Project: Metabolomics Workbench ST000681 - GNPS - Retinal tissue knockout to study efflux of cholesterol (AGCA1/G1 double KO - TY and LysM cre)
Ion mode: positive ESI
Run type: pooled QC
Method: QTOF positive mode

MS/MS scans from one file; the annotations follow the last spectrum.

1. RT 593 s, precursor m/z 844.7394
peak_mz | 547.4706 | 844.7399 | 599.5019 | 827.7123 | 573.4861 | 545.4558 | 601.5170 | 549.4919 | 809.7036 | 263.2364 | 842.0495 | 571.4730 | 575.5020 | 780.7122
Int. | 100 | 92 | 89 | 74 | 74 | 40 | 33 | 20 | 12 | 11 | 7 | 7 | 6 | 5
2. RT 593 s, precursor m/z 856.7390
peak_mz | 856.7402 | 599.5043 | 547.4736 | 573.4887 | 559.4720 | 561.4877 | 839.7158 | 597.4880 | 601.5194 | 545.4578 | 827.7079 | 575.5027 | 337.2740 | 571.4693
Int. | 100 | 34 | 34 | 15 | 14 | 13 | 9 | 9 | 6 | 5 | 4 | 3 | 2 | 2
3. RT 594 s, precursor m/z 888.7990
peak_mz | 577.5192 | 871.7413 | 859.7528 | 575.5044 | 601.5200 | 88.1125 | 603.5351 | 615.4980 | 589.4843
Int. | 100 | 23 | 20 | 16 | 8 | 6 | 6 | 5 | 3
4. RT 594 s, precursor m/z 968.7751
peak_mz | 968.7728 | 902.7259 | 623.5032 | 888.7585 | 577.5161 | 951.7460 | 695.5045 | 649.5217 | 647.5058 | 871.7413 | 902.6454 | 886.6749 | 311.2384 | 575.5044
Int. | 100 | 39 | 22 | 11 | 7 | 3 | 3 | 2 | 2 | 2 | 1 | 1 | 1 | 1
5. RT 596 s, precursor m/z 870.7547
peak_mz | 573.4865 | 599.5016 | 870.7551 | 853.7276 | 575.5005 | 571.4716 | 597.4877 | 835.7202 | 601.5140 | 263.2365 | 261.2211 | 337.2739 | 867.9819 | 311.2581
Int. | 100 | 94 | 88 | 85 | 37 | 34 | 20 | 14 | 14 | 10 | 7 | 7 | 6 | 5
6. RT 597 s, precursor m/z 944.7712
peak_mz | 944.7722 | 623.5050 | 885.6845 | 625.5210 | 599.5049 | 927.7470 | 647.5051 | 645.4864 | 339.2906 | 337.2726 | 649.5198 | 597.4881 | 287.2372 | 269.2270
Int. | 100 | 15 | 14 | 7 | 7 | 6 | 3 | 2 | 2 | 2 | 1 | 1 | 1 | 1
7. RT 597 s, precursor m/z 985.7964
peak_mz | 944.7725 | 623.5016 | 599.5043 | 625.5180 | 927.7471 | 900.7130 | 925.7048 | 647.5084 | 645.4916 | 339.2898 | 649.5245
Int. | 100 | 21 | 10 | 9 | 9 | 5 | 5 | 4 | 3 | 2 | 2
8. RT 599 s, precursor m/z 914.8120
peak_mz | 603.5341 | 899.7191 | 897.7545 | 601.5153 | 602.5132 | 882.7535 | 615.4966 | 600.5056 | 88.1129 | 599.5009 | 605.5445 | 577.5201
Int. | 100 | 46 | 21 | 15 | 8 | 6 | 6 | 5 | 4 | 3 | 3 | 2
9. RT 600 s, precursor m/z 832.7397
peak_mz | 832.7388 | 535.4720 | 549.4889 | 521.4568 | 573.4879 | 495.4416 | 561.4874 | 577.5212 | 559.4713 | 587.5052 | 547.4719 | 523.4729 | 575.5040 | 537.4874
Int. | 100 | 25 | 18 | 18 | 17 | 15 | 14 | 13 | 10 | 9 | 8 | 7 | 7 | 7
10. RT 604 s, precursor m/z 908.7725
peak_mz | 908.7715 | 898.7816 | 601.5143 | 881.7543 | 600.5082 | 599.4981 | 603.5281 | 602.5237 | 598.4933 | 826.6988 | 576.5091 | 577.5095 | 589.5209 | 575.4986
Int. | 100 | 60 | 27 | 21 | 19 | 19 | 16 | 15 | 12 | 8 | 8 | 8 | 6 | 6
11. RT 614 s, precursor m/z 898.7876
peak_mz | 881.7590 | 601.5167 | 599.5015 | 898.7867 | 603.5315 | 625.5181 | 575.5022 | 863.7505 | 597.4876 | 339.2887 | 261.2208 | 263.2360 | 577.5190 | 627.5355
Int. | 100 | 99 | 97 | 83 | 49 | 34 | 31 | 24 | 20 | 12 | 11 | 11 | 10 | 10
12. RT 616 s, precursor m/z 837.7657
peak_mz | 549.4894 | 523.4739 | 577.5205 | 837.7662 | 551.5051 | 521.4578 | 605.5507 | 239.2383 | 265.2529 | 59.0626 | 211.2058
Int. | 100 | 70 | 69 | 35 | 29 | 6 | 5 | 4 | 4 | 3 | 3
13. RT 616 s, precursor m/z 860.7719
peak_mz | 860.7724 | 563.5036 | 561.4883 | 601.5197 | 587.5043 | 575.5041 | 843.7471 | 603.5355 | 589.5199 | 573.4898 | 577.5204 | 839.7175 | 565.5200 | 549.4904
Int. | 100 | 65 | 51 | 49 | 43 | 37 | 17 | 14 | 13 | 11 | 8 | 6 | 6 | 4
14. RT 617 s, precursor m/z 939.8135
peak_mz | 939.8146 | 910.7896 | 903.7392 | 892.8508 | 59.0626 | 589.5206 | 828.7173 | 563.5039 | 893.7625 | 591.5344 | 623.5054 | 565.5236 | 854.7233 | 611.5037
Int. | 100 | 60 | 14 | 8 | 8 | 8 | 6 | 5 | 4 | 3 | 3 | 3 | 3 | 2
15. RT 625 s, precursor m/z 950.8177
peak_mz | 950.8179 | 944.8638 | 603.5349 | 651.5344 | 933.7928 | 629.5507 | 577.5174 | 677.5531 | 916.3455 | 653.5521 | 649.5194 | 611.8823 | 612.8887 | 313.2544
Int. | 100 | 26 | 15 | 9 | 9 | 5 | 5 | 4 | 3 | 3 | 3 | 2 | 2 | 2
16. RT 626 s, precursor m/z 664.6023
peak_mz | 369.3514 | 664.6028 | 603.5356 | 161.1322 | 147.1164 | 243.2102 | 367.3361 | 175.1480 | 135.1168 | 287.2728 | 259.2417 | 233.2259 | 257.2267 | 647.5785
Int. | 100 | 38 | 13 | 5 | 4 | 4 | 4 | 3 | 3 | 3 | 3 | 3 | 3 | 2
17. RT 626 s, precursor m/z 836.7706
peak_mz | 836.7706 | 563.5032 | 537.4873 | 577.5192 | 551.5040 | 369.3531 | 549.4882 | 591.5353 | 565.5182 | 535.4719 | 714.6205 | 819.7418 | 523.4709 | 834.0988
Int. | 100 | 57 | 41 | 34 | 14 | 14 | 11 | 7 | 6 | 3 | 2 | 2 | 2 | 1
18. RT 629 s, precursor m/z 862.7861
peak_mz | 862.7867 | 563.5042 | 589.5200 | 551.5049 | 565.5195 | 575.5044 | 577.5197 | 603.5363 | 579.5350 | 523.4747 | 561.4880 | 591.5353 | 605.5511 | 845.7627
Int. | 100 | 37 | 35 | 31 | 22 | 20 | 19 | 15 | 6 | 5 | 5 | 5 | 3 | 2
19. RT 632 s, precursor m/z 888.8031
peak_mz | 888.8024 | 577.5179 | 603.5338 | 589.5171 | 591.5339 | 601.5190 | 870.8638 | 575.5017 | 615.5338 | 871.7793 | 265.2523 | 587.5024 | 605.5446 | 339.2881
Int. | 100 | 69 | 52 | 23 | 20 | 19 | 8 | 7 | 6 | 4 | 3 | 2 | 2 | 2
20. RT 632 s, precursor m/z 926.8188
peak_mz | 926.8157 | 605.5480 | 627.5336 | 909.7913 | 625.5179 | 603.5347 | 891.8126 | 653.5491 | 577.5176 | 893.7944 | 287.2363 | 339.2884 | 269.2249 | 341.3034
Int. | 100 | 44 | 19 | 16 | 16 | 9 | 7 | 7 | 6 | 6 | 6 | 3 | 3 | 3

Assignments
1 (844.7394): Lipid: TG 50:4 (C53H94O6, [M+NH4]+).
Peak assignments: m/z 844.7399 C53H98NO6+ precursor; m/z 827.7123 C53H95O6+ (NH3 lost); m/z 809.7036 C53H93O5+ (H2O + NH3 lost); m/z 601.5170 C39H69O4+; m/z 599.5019 C39H67O4+; m/z 575.5020 C37H67O4+; m/z 573.4861 C37H65O4+; m/z 571.4730 C37H63O4+; m/z 547.4706 C35H63O4+; m/z 545.4558 C35H61O4+; m/z 263.2364 C18H31O+
2 (856.7390): Lipid: TG 51:5 (C54H94O6, [M+NH4]+).
Peak assignments: m/z 856.7402 C54H98NO6+ precursor; m/z 839.7158 C54H95O6+ (NH3 lost); m/z 827.7079 C53H95O6+ (CH3N lost); m/z 601.5194 C39H69O4+; m/z 599.5043 C39H67O4+; m/z 597.4880 C39H65O4+; m/z 575.5027 C37H67O4+; m/z 573.4887 C37H65O4+; m/z 571.4693 C37H63O4+; m/z 561.4877 C36H65O4+; m/z 559.4720 C36H63O4+; m/z 547.4736 C35H63O4+; m/z 545.4578 C35H61O4+; m/z 337.2740 C21H37O3+
3 (888.7990): Ion C56H106NO6+, likely [M+NH4]+ of C56H102O6; structure open.
Peak assignments: m/z 603.5351 C39H71O4+; m/z 601.5200 C39H69O4+; m/z 577.5192 C37H69O4+; m/z 575.5044 C37H67O4+
4 (968.7751): The ion is C63H102NO6+. Confidence 0.99.
Peak assignments: m/z 968.7728 C63H102NO6+ precursor; m/z 951.7460 C63H99O6+ (NH3 lost); m/z 902.7259 C58H96NO6+ (C5H6 lost); m/z 888.7585 C62H98NO2+ (CH4O4 lost); m/z 695.5045 C47H67O4+; m/z 623.5032 C41H67O4+; m/z 577.5161 C37H69O4+
5 (870.7547): triacylglycerol; TG 52:5; C55H96O6; [M+NH4]+.
Peak assignments: m/z 870.7551 C55H100NO6+ precursor; m/z 853.7276 C55H97O6+ (NH3 lost); m/z 835.7202 C55H95O5+ (H2O + NH3 lost); m/z 599.5016 C39H67O4+; m/z 597.4877 C39H65O4+; m/z 575.5005 C37H67O4+; m/z 573.4865 C37H65O4+; m/z 571.4716 C37H63O4+; m/z 337.2739 C21H37O3+; m/z 311.2581 C19H35O3+; m/z 263.2365 C18H31O+; m/z 261.2211 C18H29O+
6 (944.7712): The ion is C61H102NO6+. Confidence 1.00.
Peak assignments: m/z 944.7722 C61H102NO6+ precursor; m/z 927.7470 C61H99O6+ (NH3 lost); m/z 649.5198 C43H69O4+; m/z 647.5051 C43H67O4+; m/z 645.4864 C43H65O4+; m/z 623.5050 C41H67O4+; m/z 599.5049 C39H67O4+; m/z 597.4881 C39H65O4+; m/z 339.2906 C21H39O3+; m/z 337.2726 C21H37O3+; m/z 287.2372 C20H31O+; m/z 269.2270 C20H29+
7 (985.7964): The ion is C63H105N2O6+. Another ion of the same compound would help confirm this.
Peak assignments: m/z 944.7725 C61H102NO6+ (C2H3N lost); m/z 927.7471 C61H99O6+ (C2H6N2 lost); m/z 599.5043 C39H67O4+
8 (914.8120): Ion C58H108NO6+, likely [M+NH4]+ of C58H104O6; structure open.
Peak assignments: m/z 615.4966 C39H67O5+; m/z 603.5341 C39H71O4+; m/z 602.5132 C38H68NO4+; m/z 601.5153 C39H69O4+
9 (832.7397): Lipid: TG 49:3 (C52H94O6, [M+NH4]+).
Peak assignments: m/z 832.7388 C52H98NO6+ precursor; m/z 587.5052 C38H67O4+; m/z 577.5212 C37H69O4+; m/z 575.5040 C37H67O4+; m/z 573.4879 C37H65O4+; m/z 561.4874 C36H65O4+; m/z 559.4713 C36H63O4+; m/z 549.4889 C35H65O4+; m/z 547.4719 C35H63O4+; m/z 537.4874 C34H65O4+; m/z 535.4720 C34H63O4+; m/z 523.4729 C33H63O4+; m/z 521.4568 C33H61O4+; m/z 495.4416 C31H59O4+
10 (908.7725): [M+NH4]+ of TG 55:7, C58H98O6 (rule-based lipid annotation).
Peak assignments: m/z 908.7715 C58H102NO6+ precursor; m/z 881.7543 C57H101O6+ (HCN lost); m/z 826.6988 C53H94O6+•; m/z 602.5237 C39H70O4+•; m/z 600.5082 C39H68O4+•; m/z 598.4933 C39H66O4+•; m/z 577.5095 C36H67NO4+•; m/z 576.5091 C37H68O4+•
11 (898.7876): [M+NH4]+ of TG 54:5, C57H100O6 (rule-based lipid annotation).
Peak assignments: m/z 898.7867 C57H104NO6+ precursor; m/z 881.7590 C57H101O6+ (NH3 lost); m/z 863.7505 C57H99O5+ (H2O + NH3 lost); m/z 627.5355 C41H71O4+; m/z 625.5181 C41H69O4+; m/z 603.5315 C39H71O4+; m/z 601.5167 C39H69O4+; m/z 599.5015 C39H67O4+; m/z 597.4876 C39H65O4+; m/z 577.5190 C37H69O4+; m/z 575.5022 C37H67O4+; m/z 339.2887 C21H39O3+; m/z 263.2360 C18H31O+; m/z 261.2208 C18H29O+
12 (837.7657): The ion is C51H101N2O6+. Another ion of the same compound would help confirm this. Confidence 0.90.
Peak assignments: m/z 837.7662 C51H101N2O6+ precursor; m/z 605.5507 C39H73O4+; m/z 577.5205 C37H69O4+; m/z 551.5051 C35H67O4+; m/z 549.4894 C35H65O4+; m/z 523.4739 C33H63O4+; m/z 521.4578 C33H61O4+
13 (860.7719): Lipid: TG 51:3 (C54H98O6, [M+NH4]+).
Peak assignments: m/z 860.7724 C54H102NO6+ precursor; m/z 843.7471 C54H99O6+ (NH3 lost); m/z 603.5355 C39H71O4+; m/z 601.5197 C39H69O4+; m/z 589.5199 C38H69O4+; m/z 587.5043 C38H67O4+; m/z 577.5204 C37H69O4+; m/z 575.5041 C37H67O4+; m/z 573.4898 C37H65O4+; m/z 565.5200 C36H69O4+; m/z 563.5036 C36H67O4+; m/z 561.4883 C36H65O4+; m/z 549.4904 C35H65O4+
14 (939.8135): The ion is C59H107N2O6+. Another ion of the same compound would help confirm this.
Peak assignments: m/z 939.8146 C59H107N2O6+ precursor; m/z 910.7896 C58H104NO6+ (CH3N lost); m/z 893.7625 C58H101O6+ (CH6N2 lost); m/z 854.7233 C54H96NO6+ (C5H11N lost); m/z 828.7173 C56H94NO3+; m/z 623.5054 C41H67O4+; m/z 591.5344 C38H71O4+; m/z 589.5206 C38H69O4+; m/z 563.5039 C36H67O4+
15 (950.8177): Level 3: TG 58:7 | C61H104O6 | [M+NH4]+.
Peak assignments: m/z 950.8179 C61H108NO6+ precursor; m/z 933.7928 C61H105O6+ (NH3 lost); m/z 677.5531 C45H73O4+; m/z 653.5521 C43H73O4+; m/z 651.5344 C43H71O4+; m/z 649.5194 C43H69O4+; m/z 629.5507 C41H73O4+; m/z 603.5349 C39H71O4+; m/z 577.5174 C37H69O4+
16 (664.6023): [M+NH4]+ of CE 18:3, C45H74O2 (rule-based lipid annotation).
Peak assignments: m/z 664.6028 C45H78NO2+ precursor; m/z 603.5356 C42H69NO+•; m/z 369.3514 C27H45+; m/z 243.2102 C18H27+; m/z 161.1322 C12H17+; m/z 147.1164 C11H15+
17 (836.7706): Level 3: TG 49:1 | C52H98O6 | [M+NH4]+.
Peak assignments: m/z 836.7706 C52H102NO6+ precursor; m/z 591.5353 C38H71O4+; m/z 577.5192 C37H69O4+; m/z 565.5182 C36H69O4+; m/z 563.5032 C36H67O4+; m/z 551.5040 C35H67O4+; m/z 549.4882 C35H65O4+; m/z 537.4873 C34H65O4+; m/z 535.4719 C34H63O4+; m/z 369.3531 C27H45+
18 (862.7861): [M+NH4]+ of TG 51:2, C54H100O6 (rule-based lipid annotation). Only the total of carbons and double bonds is known.
Peak assignments: m/z 862.7867 C54H104NO6+ precursor; m/z 845.7627 C54H101O6+ (NH3 lost); m/z 605.5511 C39H73O4+; m/z 603.5363 C39H71O4+; m/z 591.5353 C38H71O4+; m/z 589.5200 C38H69O4+; m/z 579.5350 C37H71O4+; m/z 577.5197 C37H69O4+; m/z 575.5044 C37H67O4+; m/z 565.5195 C36H69O4+; m/z 563.5042 C36H67O4+; m/z 561.4880 C36H65O4+; m/z 551.5049 C35H67O4+; m/z 523.4747 C33H63O4+
19 (888.8031): Lipid: TG 53:3 (C56H102O6, [M+NH4]+).
Peak assignments: m/z 888.8024 C56H106NO6+ precursor; m/z 871.7793 C56H103O6+ (NH3 lost); m/z 615.5338 C40H71O4+; m/z 603.5338 C39H71O4+; m/z 601.5190 C39H69O4+; m/z 591.5339 C38H71O4+; m/z 589.5171 C38H69O4+; m/z 577.5179 C37H69O4+; m/z 575.5017 C37H67O4+
20 (926.8188): Lipid: TG 56:5 (C59H104O6, [M+NH4]+). Sum composition; the individual chains are not resolved.
Peak assignments: m/z 926.8157 C59H108NO6+ precursor; m/z 909.7913 C59H105O6+ (NH3 lost); m/z 653.5491 C43H73O4+; m/z 627.5336 C41H71O4+; m/z 625.5179 C41H69O4+; m/z 605.5480 C39H73O4+; m/z 603.5347 C39H71O4+; m/z 577.5176 C37H69O4+; m/z 341.3034 C21H41O3+; m/z 339.2884 C21H39O3+; m/z 287.2363 C20H31O+; m/z 269.2249 C20H29+
